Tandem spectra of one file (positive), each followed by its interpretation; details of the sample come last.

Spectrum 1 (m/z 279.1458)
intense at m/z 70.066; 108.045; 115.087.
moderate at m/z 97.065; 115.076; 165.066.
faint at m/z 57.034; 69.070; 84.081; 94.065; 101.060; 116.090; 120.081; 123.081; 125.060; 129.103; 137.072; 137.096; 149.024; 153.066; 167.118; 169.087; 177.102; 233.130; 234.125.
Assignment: Ion C13H19N4O3+, likely [M+H]+ of C13H18N4O3; structure open. Retention 127 s.
Assigned peaks: 165.066 = C8H9N2O2+ loss of C5H10N2O | 149.024 = C8H5O3+ loss of C5H14N4 | 137.072 = C7H9N2O+ loss of C6H10N2O2 | 123.081 = C8H11O+ loss of C5H8N4O2 | 115.087 = C5H11N2O+ loss of C8H8N2O2 | 115.076 = C6H11O2+ loss of C7H8N4O | 108.045 = C6H6NO+ loss of C7H13N3O2 | 97.065 = C6H9O+ loss of C7H10N4O2 | 94.065 = C6H8N+ loss of C7H11N3O3 | 70.066 = C4H8N+
Candidates for C13H18N4O3 [M+H]+, with the chance of each: 0.17 Cn1cccc1C(=O)NCC(=O)N1CCCC1C(N)=O (in silico) | 0.83 not listed

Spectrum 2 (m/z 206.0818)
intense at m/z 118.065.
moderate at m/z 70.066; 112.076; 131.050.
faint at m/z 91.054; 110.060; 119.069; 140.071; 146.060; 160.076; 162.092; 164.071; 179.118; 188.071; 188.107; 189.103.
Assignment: Ion C11H12NO3+, likely [M+H]+ of C11H11NO3; structure open. Retention 152 s.
Assigned peaks: 188.071 = C11H10NO2+ loss of H2O | 164.071 = C9H10NO2+ loss of C2H2O | 131.050 = C9H7O+ loss of C2H5NO2 | 118.065 = C8H8N+ loss of C3H4O3 | 70.066 = C4H8N+ loss of C7H4O3

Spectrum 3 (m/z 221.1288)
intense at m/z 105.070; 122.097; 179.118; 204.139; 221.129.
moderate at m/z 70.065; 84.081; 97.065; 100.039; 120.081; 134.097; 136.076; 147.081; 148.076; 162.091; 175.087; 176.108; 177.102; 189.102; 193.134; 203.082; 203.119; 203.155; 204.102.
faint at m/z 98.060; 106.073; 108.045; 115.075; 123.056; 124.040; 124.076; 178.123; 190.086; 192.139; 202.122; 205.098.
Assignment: Ion C12H17N2O2+, likely [M+H]+ of C12H16N2O2; structure open. Retention 155 s.
Assigned peaks: 221.129 = C12H17N2O2+ (precursor) | 205.098 = C11H13N2O2+ loss of CH4 | 204.102 = C12H14NO2+ loss of NH3 | 203.119 = C12H15N2O+ loss of H2O | 193.134 = C11H17N2O+ loss of CO | 189.102 = C11H13N2O+ loss of CH4O | 179.118 = C10H15N2O+ loss of C2H2O | 178.123 = C11H16NO+ loss of HNCO | 177.102 = C10H13N2O+ loss of C2H4O | 176.108 = C11H14NO+ loss of CH3NO | 175.087 = C10H11N2O+ loss of C2H6O | 162.091 = C10H12NO+ loss of C2H5NO | 148.076 = C9H10NO+ loss of C3H7NO | 147.081 = C10H11O+ loss of C2H6N2O | 136.076 = C8H10NO+ loss of C4H7NO | 134.097 = C9H12N+ loss of C3H5NO2 | 124.076 = C7H10NO+ loss of C5H7NO | 124.040 = C6H6NO2+ loss of C6H11N | 123.056 = C6H7N2O+ loss of C6H10O | 122.097 = C8H12N+ loss of C4H5NO2 | 120.081 = C8H10N+ loss of C4H7NO2 | 115.075 = C6H11O2+ loss of C6H6N2 | 108.045 = C6H6NO+ loss of C6H11NO | 105.070 = C8H9+ loss of C4H8N2O2 | 100.039 = C4H6NO2+ loss of C8H11N | 98.060 = C5H8NO+ loss of C7H9NO | 97.065 = C6H9O+ loss of C6H8N2O | 84.081 = C5H10N+ loss of C7H7NO2 | 70.065 = C4H8N+ loss of C8H9NO2

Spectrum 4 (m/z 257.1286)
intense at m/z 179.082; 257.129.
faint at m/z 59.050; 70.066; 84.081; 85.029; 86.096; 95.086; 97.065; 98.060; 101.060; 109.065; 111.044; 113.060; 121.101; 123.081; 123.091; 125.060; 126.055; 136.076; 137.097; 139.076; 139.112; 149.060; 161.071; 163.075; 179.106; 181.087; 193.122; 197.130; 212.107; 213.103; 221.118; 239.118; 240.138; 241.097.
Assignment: Tentative composition C15H17N2O2+. Retention 184 s.
Assigned peaks: 257.129 = C15H17N2O2+ (precursor) | 241.097 = C14H13N2O2+ loss of CH4 | 239.118 = C15H15N2O+ loss of H2O | 213.103 = C13H13N2O+ loss of C2H4O | 212.107 = C14H14NO+ loss of CH3NO | 179.082 = C9H11N2O2+ loss of C6H6 | 163.075 = C10H11O2+ loss of C5H6N2 | 161.071 = C9H9N2O+ loss of C6H8O | 149.060 = C9H9O2+ loss of C6H8N2 | 139.076 = C8H11O2+ loss of C7H6N2 | 137.097 = C9H13O+ loss of C6H4N2O | 136.076 = C8H10NO+ loss of C7H7NO | 126.055 = C6H8NO2+ loss of C9H9N | 125.060 = C7H9O2+ loss of C8H8N2 | 123.081 = C8H11O+ loss of C7H6N2O | 121.101 = C9H13+ loss of C6H4N2O2 | 113.060 = C6H9O2+ loss of C9H8N2 | 111.044 = C6H7O2+ loss of C9H10N2 | 109.065 = C7H9O+ loss of C8H8N2O | 101.060 = C5H9O2+ loss of C10H8N2 | 98.060 = C5H8NO+ loss of C10H9NO | 97.065 = C6H9O+ loss of C9H8N2O | 95.086 = C7H11+ loss of C8H6N2O2 | 86.096 = C5H12N+ loss of C10H5NO2 | 85.029 = C4H5O2+ loss of C11H12N2 | 84.081 = C5H10N+ loss of C10H7NO2 | 70.066 = C4H8N+ loss of C11H9NO2 | 59.050 = C3H7O+ loss of C12H10N2O

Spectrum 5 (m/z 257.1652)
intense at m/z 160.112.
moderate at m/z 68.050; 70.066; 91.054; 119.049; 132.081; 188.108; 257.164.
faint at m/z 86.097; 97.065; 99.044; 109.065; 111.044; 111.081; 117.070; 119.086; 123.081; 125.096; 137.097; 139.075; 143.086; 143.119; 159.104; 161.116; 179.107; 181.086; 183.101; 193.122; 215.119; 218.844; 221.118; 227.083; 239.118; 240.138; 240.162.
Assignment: The ion is C16H21N2O+. Retention 188 s.
Assigned peaks: 257.164 = C16H21N2O+ (precursor) | 188.108 = C12H14NO+ loss of C4H7N | 160.112 = C11H14N+ loss of C5H7NO | 143.119 = C7H15N2O+ loss of C9H6 | 132.081 = C9H10N+ loss of C7H11NO | 123.081 = C8H11O+ loss of C8H10N2 | 119.049 = C8H7O+ loss of C8H14N2 | 97.065 = C6H9O+ loss of C10H12N2 | 91.054 = C7H7+ loss of C9H14N2O | 70.066 = C4H8N+ loss of C12H13NO | 68.050 = C4H6N+ loss of C12H15NO

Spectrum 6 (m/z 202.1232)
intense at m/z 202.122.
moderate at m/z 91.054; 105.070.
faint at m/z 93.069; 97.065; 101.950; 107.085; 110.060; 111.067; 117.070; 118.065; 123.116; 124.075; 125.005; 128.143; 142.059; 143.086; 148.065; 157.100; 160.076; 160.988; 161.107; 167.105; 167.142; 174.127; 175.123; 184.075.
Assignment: The ion is C13H16NO+. Retention 230 s.
Assigned peaks: 202.122 = C13H16NO+ (precursor) | 174.127 = C12H16N+ loss of CO | 160.076 = C10H10NO+ loss of C3H6 | 143.086 = C11H11+ loss of C2H5NO | 124.075 = C7H10NO+ loss of C6H6 | 118.065 = C8H8N+ loss of C5H8O | 117.070 = C9H9+ loss of C4H7NO | 110.060 = C6H8NO+ loss of C7H8 | 107.085 = C8H11+ loss of C5H5NO | 105.070 = C8H9+ loss of C5H7NO | 97.065 = C6H9O+ loss of C7H7N | 93.069 = C7H9+ loss of C6H7NO | 91.054 = C7H7+ loss of C6H9NO

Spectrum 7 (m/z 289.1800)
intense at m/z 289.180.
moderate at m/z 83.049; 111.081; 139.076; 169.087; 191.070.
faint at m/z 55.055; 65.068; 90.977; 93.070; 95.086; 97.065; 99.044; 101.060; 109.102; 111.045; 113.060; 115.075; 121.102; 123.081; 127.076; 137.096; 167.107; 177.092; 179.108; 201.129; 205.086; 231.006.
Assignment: The ion is C18H25O3+. Retention 313 s.
Assigned peaks: 289.180 = C18H25O3+ (precursor) | 205.086 = C12H13O3+ loss of C6H12 | 201.129 = C14H17O+ loss of C4H8O2 | 191.070 = C11H11O3+ loss of C7H14 | 179.108 = C11H15O2+ loss of C7H10O | 177.092 = C11H13O2+ loss of C7H12O | 169.087 = C9H13O3+ loss of C9H12 | 167.107 = C10H15O2+ loss of C8H10O | 139.076 = C8H11O2+ loss of C10H14O | 137.096 = C9H13O+ loss of C9H12O2 | 127.076 = C7H11O2+ loss of C11H14O | 123.081 = C8H11O+ loss of C10H14O2 | 121.102 = C9H13+ loss of C9H12O3 | 115.075 = C6H11O2+ loss of C12H14O | 113.060 = C6H9O2+ loss of C12H16O | 111.081 = C7H11O+ loss of C11H14O2 | 111.045 = C6H7O2+ loss of C12H18O | 109.102 = C8H13+ loss of C10H12O3 | 101.060 = C5H9O2+ loss of C13H16O | 99.044 = C5H7O2+ loss of C13H18O | 97.065 = C6H9O+ loss of C12H16O2 | 95.086 = C7H11+ loss of C11H14O3 | 93.070 = C7H9+ loss of C11H16O3 | 83.049 = C5H7O+ | 55.055 = C4H7+

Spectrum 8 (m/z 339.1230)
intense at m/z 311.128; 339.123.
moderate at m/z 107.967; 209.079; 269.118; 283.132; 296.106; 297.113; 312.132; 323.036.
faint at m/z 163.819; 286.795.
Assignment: The ion is C20H19O5+. Retention 363 s.
Assigned peaks: 339.123 = C20H19O5+ (precursor) | 311.128 = C19H19O4+ loss of CO | 297.113 = C18H17O4+ loss of C2H2O | 296.106 = C18H16O4+• | 269.118 = C17H17O3+ loss of C3H2O2

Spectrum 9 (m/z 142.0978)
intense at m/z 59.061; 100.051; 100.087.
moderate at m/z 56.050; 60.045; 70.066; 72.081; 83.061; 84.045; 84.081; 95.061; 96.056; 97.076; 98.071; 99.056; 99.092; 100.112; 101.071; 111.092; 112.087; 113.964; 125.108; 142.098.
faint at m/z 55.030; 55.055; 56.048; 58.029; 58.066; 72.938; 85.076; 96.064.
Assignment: The ion is C6H12N3O+. Retention 491 s.
Assigned peaks: 142.098 = C6H12N3O+ (precursor) | 112.087 = C5H10N3+ loss of CH2O | 101.071 = C4H9N2O+ loss of C2H3N | 100.087 = C4H10N3+ loss of C2H2O | 100.051 = C3H6N3O+ loss of C3H6 | 99.092 = C5H11N2+ loss of HNCO | 99.056 = C4H7N2O+ loss of C2H5N | 98.071 = C4H8N3+ loss of C2H4O | 97.076 = C5H9N2+ loss of CH3NO | 96.056 = C4H6N3+ loss of C2H6O | 95.061 = C5H7N2+ loss of CH5NO | 85.076 = C4H9N2+ loss of C2H3NO | 84.081 = C5H10N+ loss of CH2N2O | 84.045 = C4H6NO+ loss of C2H6N2 | 83.061 = C4H7N2+ loss of C2H5NO | 72.081 = C4H10N+ loss of C2H2N2O | 70.066 = C4H8N+ loss of C2H4N2O | 60.045 = C2H6NO+ loss of C4H6N2 | 59.061 = C2H7N2+ loss of C4H5NO | 58.066 = C3H8N+ loss of C3H4N2O | 58.029 = C2H4NO+ loss of C4H8N2 | 56.050 = C3H6N+ loss of C3H6N2O | 55.055 = C4H7+ loss of C2H5N3O | 55.030 = C2H3N2+ loss of C4H9NO

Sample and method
Species: Homo sapiens
Acquired on: Q Exactive
Study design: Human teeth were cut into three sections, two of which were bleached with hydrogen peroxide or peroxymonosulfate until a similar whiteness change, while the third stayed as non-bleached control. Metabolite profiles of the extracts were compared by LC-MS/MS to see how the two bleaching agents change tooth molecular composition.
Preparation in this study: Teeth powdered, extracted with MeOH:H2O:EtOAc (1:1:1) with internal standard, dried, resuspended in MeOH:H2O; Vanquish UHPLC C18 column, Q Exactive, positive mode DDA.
Treatment: hydrogen peroxide bleaching
Method: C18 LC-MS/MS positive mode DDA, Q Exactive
Material: tooth crown (enamel and dentin)
Project: phase 3 300 human teeth samples
